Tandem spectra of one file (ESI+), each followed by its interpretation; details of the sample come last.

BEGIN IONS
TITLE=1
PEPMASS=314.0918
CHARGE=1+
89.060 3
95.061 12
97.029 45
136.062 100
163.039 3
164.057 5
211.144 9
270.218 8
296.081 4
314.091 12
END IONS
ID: [M+H]+ of C11H15N5O4S. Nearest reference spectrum 5'-Deoxy-5'-(methylsulfinyl)adenosine, CS(=O)CC1OC(n2cnc3c(N)ncnc32)C(O)C1O; the fit is partial, so an isomer is as likely. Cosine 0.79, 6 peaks. Energy setting: 27.5.

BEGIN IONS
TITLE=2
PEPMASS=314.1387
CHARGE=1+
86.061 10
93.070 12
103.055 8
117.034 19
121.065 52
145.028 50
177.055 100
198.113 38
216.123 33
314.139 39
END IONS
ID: Level 3: C18H19NO4 | [M+H]+ | feruloyltyramine or isomer | COc1cc(C=CC(=O)NCCc2ccc(O)cc2)ccc1O. Energy setting: 27.5.

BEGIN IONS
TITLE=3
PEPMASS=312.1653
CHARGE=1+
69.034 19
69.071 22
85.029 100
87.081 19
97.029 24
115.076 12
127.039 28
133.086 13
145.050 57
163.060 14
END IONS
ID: C12H26NO8+; most likely C12H22O8 as [M+NH4]+. No structure assigned. Confidence 0.95. Energy setting: 27.5.

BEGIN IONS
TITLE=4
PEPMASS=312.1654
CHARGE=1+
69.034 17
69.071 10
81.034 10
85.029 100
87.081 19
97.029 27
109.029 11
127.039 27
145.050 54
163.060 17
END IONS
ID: C12H26NO8+; most likely C12H22O8 as [M+NH4]+. No structure assigned. Confidence 0.97. Energy setting: 27.5.

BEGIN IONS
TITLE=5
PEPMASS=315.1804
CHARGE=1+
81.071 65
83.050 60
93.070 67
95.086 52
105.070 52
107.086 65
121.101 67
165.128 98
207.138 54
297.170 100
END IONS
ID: Ion formula C16H27O6+; adduct and structure open. Confidence 0.99. Energy setting: 27.5.

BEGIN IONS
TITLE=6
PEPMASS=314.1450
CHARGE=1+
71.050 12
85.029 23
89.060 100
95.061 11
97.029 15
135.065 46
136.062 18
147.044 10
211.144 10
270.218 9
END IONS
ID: C11H24NO9+; most likely C11H20O9 as [M+NH4]+. No structure assigned. Confidence 0.94. Energy setting: 27.5.

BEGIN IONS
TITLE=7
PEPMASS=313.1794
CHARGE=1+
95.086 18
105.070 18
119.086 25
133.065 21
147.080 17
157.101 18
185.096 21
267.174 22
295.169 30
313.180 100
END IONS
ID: Ion formula C20H25O3+; adduct and structure open. Confidence 1.00. Energy setting: 27.5.

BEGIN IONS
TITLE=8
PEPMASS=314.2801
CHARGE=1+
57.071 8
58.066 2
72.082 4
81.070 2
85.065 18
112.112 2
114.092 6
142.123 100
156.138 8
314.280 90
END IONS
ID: C17H36N3O2+; most likely C17H35N3O2 as [M+H]+. No structure assigned. Confidence 0.94. Energy setting: 27.5.

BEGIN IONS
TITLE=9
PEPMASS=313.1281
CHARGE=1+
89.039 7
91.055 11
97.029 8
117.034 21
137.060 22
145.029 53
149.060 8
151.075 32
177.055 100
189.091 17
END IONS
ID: C15H21O7+; most likely C15H20O7 as [M+H]+. No structure assigned. Likely class: Cinnamic acids and derivatives. Confidence 0.92. Energy setting: 27.5.

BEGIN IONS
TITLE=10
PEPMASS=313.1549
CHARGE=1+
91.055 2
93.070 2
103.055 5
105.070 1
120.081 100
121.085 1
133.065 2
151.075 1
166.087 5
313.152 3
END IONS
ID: [M+H]+ of Phe-Phe (C18H20N2O3); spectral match. NC(Cc1ccccc1)C(=O)NC(Cc1ccccc1)C(=O)O. Class: Organic acids and derivatives > Carboxylic acids and derivatives. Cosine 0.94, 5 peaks. Energy setting: 27.5.

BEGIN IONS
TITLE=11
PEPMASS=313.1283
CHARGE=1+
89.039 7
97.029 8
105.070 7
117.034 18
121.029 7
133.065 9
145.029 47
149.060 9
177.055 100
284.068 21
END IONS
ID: C15H21O7+; most likely C15H20O7 as [M+H]+. No structure assigned. Likely class: Cinnamic acids and derivatives. Confidence 0.92. Energy setting: 27.5.

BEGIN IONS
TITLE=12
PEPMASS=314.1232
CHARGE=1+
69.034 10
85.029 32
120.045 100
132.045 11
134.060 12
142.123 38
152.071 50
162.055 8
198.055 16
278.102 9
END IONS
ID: C14H20NO7+; most likely C14H19NO7 as [M+H]+. No structure assigned. Likely class: Benzene and substituted derivatives. Confidence 0.96. Energy setting: 27.5.
Candidates for C14H19NO7 [M+H]+, with the chance of each: COC(=O)c1ccccc1NC1OC(CO)C(O)C(O)C1O (in silico) (13%) | not listed (87%)

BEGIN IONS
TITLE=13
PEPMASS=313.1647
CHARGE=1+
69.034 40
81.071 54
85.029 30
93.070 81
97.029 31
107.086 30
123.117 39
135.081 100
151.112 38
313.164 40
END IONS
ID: Ion formula C16H25O6+; adduct and structure open. Confidence 1.00. Energy setting: 27.5.

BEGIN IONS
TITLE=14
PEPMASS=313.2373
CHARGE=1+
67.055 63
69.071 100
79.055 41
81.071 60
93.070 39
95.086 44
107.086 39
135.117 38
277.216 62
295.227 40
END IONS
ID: Ion formula C18H33O4+; adduct and structure open. Confidence 1.00. Energy setting: 27.5.

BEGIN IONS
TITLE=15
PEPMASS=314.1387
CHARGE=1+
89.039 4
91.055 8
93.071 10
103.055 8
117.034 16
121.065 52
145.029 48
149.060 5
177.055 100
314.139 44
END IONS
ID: feruloyltyramine, C18H19NO4, [M+H]+, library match (level 2). SMILES O=C(C=Cc1ccc(O)c(OC)c1)NCCc1ccc(O)cc1 No standard was run, so an isomer is possible. Energy setting: 27.5.

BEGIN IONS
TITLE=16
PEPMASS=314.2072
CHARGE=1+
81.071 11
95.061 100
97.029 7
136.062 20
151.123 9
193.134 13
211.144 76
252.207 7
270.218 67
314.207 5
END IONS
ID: C15H28N3O4+; most likely C15H27N3O4 as [M+H]+. No structure assigned. Confidence 0.76. Energy setting: 27.5.
Candidates for C15H27N3O4 [M+H]+, with the chance of each: COCCOCC1(CNCc2cnn(C)c2)CC(O)C(O)C1 (14%) | COCCOCC1(CNCc2nccn2C)CC(O)C(O)C1 (10%) | not listed (76%)

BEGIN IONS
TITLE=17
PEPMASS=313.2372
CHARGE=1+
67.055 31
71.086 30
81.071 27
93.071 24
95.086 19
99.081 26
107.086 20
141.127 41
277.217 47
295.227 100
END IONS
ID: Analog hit: FA 18:3;O | [M+H]+ | delta +18.0106 | +H2O. Ion formula C18H33O4+. Most simply water added: a hydrated form, or a less dehydrated ion of the same compound, position undetermined. Treat the relationship as a lead only. Energy setting: 27.5.

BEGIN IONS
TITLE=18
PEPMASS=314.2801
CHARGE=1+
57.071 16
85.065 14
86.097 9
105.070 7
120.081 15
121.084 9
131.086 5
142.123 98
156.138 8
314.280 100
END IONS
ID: C17H36N3O2+; most likely C17H35N3O2 as [M+H]+. No structure assigned. Confidence 0.86. Energy setting: 27.5.

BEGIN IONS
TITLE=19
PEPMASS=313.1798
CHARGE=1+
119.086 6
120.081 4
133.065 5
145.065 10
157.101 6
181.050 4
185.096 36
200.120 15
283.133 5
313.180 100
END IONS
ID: Precursor ion composition C20H25O3+; no structure assigned. Energy setting: 27.5.

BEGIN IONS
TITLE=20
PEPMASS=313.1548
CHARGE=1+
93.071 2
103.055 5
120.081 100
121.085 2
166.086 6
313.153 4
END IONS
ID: [M+H]+ of C18H20N2O3: Phe-Phe, NC(Cc1ccccc1)C(=O)NC(Cc1ccccc1)C(=O)O, or an isomer much like it. Likely class: Carboxylic acids and derivatives. Confidence 0.96. Energy setting: 27.5.
Candidates for C18H20N2O3 [M+H]+, with the chance of each: Phe-Phe, NC(Cc1ccccc1)C(=O)NC(Cc1ccccc1)C(=O)O (96%) | not listed (4%)

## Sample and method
Source given for the study: Solidago canadensis
Acquired on: Q Exactive
Title: Reference metabolome of Solidago canadensis, several tissues, redundant spectra removed
